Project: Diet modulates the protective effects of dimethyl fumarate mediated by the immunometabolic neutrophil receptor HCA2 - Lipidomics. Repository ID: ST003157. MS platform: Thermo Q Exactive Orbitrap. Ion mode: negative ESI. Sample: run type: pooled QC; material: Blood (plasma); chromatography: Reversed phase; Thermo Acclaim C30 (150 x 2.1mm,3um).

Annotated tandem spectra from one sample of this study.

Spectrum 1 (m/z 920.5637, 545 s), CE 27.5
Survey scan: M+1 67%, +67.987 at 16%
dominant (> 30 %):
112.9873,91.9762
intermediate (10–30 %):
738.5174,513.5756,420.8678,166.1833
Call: Ion formula C48H84NNaO12P-; adduct and structure open. Another ion of the same compound would help confirm this. (p = 0.98)

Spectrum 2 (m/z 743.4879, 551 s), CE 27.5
dominant (> 30 %):
280.2367,279.2333 [C18H31O2-],255.2335 [C16H31O2-]
intermediate (10–30 %):
256.2369
minor (≤ 10 %):
224.0699,168.0444,91.9785,91.9720
Call: C40H72O10P-; most likely C40H73O10P as [M-H]-. No structure assigned. Likely class: Glycerophospholipids. (p = 0.97)

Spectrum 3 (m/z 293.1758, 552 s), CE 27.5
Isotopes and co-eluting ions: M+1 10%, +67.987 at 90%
dominant (> 30 %):
249.1871 [C16H25O2- (CO2 lost)],236.1065,221.1552 [C14H21O2- (C3H4O2 lost)],193.1605 [C13H21O-],91.9761
intermediate (10–30 %):
293.1776 [C17H25O4- (precursor)],288.7422,230.2568,220.1471,160.9816,138.9483
minor (≤ 10 %):
125.9226,70.9718,68.0117
Call: C17H25O4-; most likely C17H26O4 as [M-H]-. No structure assigned. (p = 0.90)

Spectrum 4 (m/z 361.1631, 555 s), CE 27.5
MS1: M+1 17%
dominant (> 30 %):
236.1060,221.1553 [C14H21O2-]
intermediate (10–30 %):
293.1756,91.9780,91.9716
minor (≤ 10 %):
291.9698,239.0706,220.1478,173.0825,139.8920,119.0603,107.8774,71.0141 [C3H3O2-]
Call: Ion formula C18H26NaO6-; adduct and structure open. Another ion of the same compound would help confirm this. (p = 0.95)

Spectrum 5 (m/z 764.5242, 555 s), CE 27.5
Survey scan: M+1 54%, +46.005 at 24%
dominant (> 30 %):
303.2337 [C20H31O2-],281.2490 [C18H33O2-]
intermediate (10–30 %):
259.2432 [C19H31-],91.9740
minor (≤ 10 %):
156.9430,147.9060,115.0206,73.8799
Call: C43H75NO8P-; most likely C43H76NO8P as [M-H]-. No structure assigned. Likely class: Glycerophospholipids. (p = 0.96)

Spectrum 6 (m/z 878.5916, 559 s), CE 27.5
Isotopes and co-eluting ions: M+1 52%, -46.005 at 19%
dominant (> 30 %):
307.2650 [C20H35O2-],303.2336 [C20H31O2-],91.9762
intermediate (10–30 %):
305.2481 [C20H33O2-],259.2437 [C19H31-]
minor (≤ 10 %):
622.4681,351.6938,292.0215 [C9H11NO8P-],180.8842,180.8687,168.0452 [C11H6NO-],84.9562,68.0278
Call: Ion formula C49H85NO10P-; adduct and structure open. Likely class: Glycerophospholipids. (p = 0.99)

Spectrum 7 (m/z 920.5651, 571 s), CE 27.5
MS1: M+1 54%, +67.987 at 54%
dominant (> 30 %):
112.9870 [C2H2NaO4-]
intermediate (10–30 %):
91.9753
minor (≤ 10 %):
485.7125,142.9500,88.0732
Call: Ion formula C48H84NNaO12P-; adduct and structure open. Another ion of the same compound would help confirm this. (p = 0.97)

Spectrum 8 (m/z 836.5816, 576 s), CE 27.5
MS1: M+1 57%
dominant (> 30 %):
466.3306,327.2325,283.2425 [C21H31-],91.9769
intermediate (10–30 %):
513.9435,448.3195 [C23H47NO5P-],434.0335,305.2491 [C20H33O2-],243.7566,241.9073,97.1148,91.9707
Call: [M+HCOO]- of PC O-38:6, C46H82NO7P. (p = 0.90)

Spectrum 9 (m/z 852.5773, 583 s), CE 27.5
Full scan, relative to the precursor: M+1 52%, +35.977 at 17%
dominant (> 30 %):
329.2489 [C22H33O2-],255.2335 [C16H31O2-]
intermediate (10–30 %):
480.3094 [C23H47NO7P-],285.2593 [C21H33-]
minor (≤ 10 %):
792.5604 [C45H79NO8P- (C2H4O2 lost)],301.2182 [C20H29O2-],231.2124 [C17H27-],224.0694 [C7H15NO5P-],168.0441 [C4H11NO4P-],91.9748
Call: phosphatidylcholine; PC 16:0_22:5; C46H82NO8P; [M+HCOO]-.

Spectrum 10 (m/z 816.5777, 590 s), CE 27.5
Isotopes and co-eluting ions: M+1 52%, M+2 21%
dominant (> 30 %):
281.2488 [C18H33O2-],279.2332 [C18H31O2-],269.2487 [C17H33O2-]
intermediate (10–30 %):
267.2334 [C17H31O2-]
minor (≤ 10 %):
756.5543 [C42H79NO8P- (C2H4O2 lost)],494.3200,279.2022,186.9104,91.9771
Call: phosphatidylcholine; PC 35:2; C43H82NO8P; [M+HCOO]-. Sum composition; the individual chains are not resolved.

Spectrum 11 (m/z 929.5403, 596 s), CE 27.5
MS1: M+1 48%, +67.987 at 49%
dominant (> 30 %):
861.5531,283.2648 [C18H35O2-],279.2330,241.0124
intermediate (10–30 %):
581.3091,419.2576,223.0030,91.9738
minor (≤ 10 %):
840.6785,412.9322,297.0392,152.9979,78.9599 [O3P-],65.0523
Call: [M-H+HCOONa]- of PI 36:2, C45H83O13P. Another ion of the same compound would help confirm this. (p = 0.92)

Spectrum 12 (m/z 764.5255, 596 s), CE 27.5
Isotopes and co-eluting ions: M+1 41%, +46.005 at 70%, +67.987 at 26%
dominant (> 30 %):
329.2494 [C22H33O2-],255.2337 [C16H31O2-],91.9737
intermediate (10–30 %):
452.2789 [C21H43NO7P-],303.2354 [C20H31O2-],285.2586 [C21H33-],140.0134
minor (≤ 10 %):
504.2671,305.6824,211.0380 [C6H12O6P-],80.9764,75.8719
Call: phosphatidylethanolamine; PE 16:0_22:5; C43H76NO8P; [M-H]-.

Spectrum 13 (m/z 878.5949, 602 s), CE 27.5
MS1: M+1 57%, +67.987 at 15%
dominant (> 30 %):
329.2486 [C22H33O2-],327.2327,281.2490 [C18H33O2-]
intermediate (10–30 %):
818.5695 [C47H81NO8P- (C2H4O2 lost)],495.7783,412.0316,410.9180,305.2493 [C20H33O2-],285.2587 [C21H33-],283.2653 [C18H35O2-],168.0446 [C4H11NO4P-],91.9724
minor (≤ 10 %):
526.1689,162.1525,63.9127
Call: [M+HCOO]- of PC 40:6, C48H84NO8P (rule-based lipid annotation).

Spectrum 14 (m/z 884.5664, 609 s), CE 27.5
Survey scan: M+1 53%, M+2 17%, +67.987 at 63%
dominant (> 30 %):
112.9871 [C2H2NaO4-]
intermediate (10–30 %):
91.9755
minor (≤ 10 %):
818.3055,622.7853,372.2103,336.9424,206.8618,61.9533
Call: Ion formula C45H84NNaO12P-; adduct and structure open. Another ion of the same compound would help confirm this. (p = 0.92)

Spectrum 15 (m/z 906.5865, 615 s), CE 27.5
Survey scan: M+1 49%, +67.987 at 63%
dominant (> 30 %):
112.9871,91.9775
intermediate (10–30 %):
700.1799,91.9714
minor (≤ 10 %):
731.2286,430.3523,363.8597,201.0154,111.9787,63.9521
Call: Ion formula C48H86NNaO11P-; adduct and structure open. Another ion of the same compound would help confirm this. (p = 0.97)

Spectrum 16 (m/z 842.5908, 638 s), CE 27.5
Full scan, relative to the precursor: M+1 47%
dominant (> 30 %):
305.2489 [C20H33O2-],269.2508 [C17H33O2-],91.9770
intermediate (10–30 %):
307.9918,279.2335 [C18H31O2-],214.0774,180.2259,115.8812
Call: Ion formula probably C46H85NO10P-.

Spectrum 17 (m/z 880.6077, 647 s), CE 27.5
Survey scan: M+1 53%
dominant (> 30 %):
309.2806 [C20H37O2-],303.2333 [C20H31O2-]
intermediate (10–30 %):
357.2816 [C24H37O2-],91.9758
minor (≤ 10 %):
820.5860 [C47H83NO8P- (C2H4O2 lost)],534.3598 [C27H53NO7P-],501.0274,303.2669,259.2440 [C19H31-],255.2344 [C16H31O2-],168.0445,162.0276,90.0137
Call: Lipid: PC 20:1_20:4 (C48H86NO8P, [M+HCOO]-). Chain lengths come from the fragments; sn-positions and double-bond positions are open.

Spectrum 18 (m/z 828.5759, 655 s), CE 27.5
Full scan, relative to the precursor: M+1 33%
dominant (> 30 %):
768.6086,305.2496 [C20H33O2-],279.2324 [C18H31O2-],255.2332 [C16H31O2-],168.0443 [C4H11NO4P-],91.9773
intermediate (10–30 %):
567.3336 [C27H52O10P-],501.1384,281.2473 [C18H33O2-],241.9666,179.1941,118.1241 [C6H16NO-]
Call: C45H83NO10P-; most likely C44H82NO8P as [M+HCOO]-. No structure assigned. Likely class: Glycerophospholipids. (p = 0.93)

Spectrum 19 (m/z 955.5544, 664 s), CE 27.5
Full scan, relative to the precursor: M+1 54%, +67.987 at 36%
dominant (> 30 %):
887.5656,581.3118,305.2487,283.2650 [C18H35O2-],241.0111,91.9728
intermediate (10–30 %):
419.2587,223.0021,152.9969,91.9792,78.9598 [O3P-]
minor (≤ 10 %):
764.5317,744.1692,345.3734,272.0410,159.9501,128.1596,119.0599,69.0817
Call: [M-H+HCOONa]- of PI 38:3, C47H85O13P. Another ion of the same compound would help confirm this. (p = 0.91)

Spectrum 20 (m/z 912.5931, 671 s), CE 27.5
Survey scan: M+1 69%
dominant (> 30 %):
127.0029,91.9739
intermediate (10–30 %):
144.8497,141.0306,138.9808 [C2H4O5P-],126.9375,91.9794
Call: Ion formula C47H88NNaO12P-; adduct and structure open. Another ion of the same compound would help confirm this. (p = 0.96)

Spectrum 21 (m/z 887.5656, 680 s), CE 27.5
dominant (> 30 %):
887.5709 [C47H84O13P- (precursor)],305.2480 [C20H33O2-],283.2659 [C18H35O2-],91.9742
intermediate (10–30 %):
480.5052,191.2197,91.1036
Call: [M-H]- of PI 38:3, C47H85O13P. (p = 0.92)

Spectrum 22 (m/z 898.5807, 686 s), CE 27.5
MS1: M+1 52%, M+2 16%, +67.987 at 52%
dominant (> 30 %):
112.9869 [C2H2NaO4-]
Call: Ion formula C46H86NNaO12P-; adduct and structure open. Another ion of the same compound would help confirm this. (p = 0.95)

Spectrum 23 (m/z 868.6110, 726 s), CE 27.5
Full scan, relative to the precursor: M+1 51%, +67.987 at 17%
dominant (> 30 %):
303.2334 [C20H31O2-],297.2800 [C19H37O2-]
intermediate (10–30 %):
91.9761
minor (≤ 10 %):
641.5253,522.3568 [C26H53NO7P-],259.2433 [C19H31-],227.0898,226.0474,168.0453 [C11H6NO-],91.0703,73.9682
Call: C48H87NO10P-; most likely C47H86NO8P as [M+HCOO]-. No structure assigned. Likely class: Glycerophospholipids. (p = 0.97)

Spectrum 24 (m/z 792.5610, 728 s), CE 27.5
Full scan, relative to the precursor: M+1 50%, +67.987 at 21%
dominant (> 30 %):
329.2493 [C22H33O2-],285.2596 [C21H33-],283.2635 [C18H35O2-],256.2372,255.2344 [C16H31O2-],91.9750
intermediate (10–30 %):
744.0708,555.2294,454.9402,312.0995,241.1935,139.0076,99.1047
Call: C45H79NO8P-; most likely C45H80NO8P as [M-H]-. No structure assigned. Likely class: Glycerophospholipids. (p = 0.91)

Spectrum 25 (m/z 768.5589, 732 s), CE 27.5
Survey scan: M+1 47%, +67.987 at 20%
dominant (> 30 %):
305.2487 [C20H33O2-],283.2657 [C18H35O2-]
intermediate (10–30 %):
281.2487 [C18H33O2-],91.9791,91.9731
minor (≤ 10 %):
188.1078 [C12H14NO-]
Call: C43H79NO8P-; most likely C43H80NO8P as [M-H]-. No structure assigned. Likely class: Glycerophospholipids. (p = 0.90)
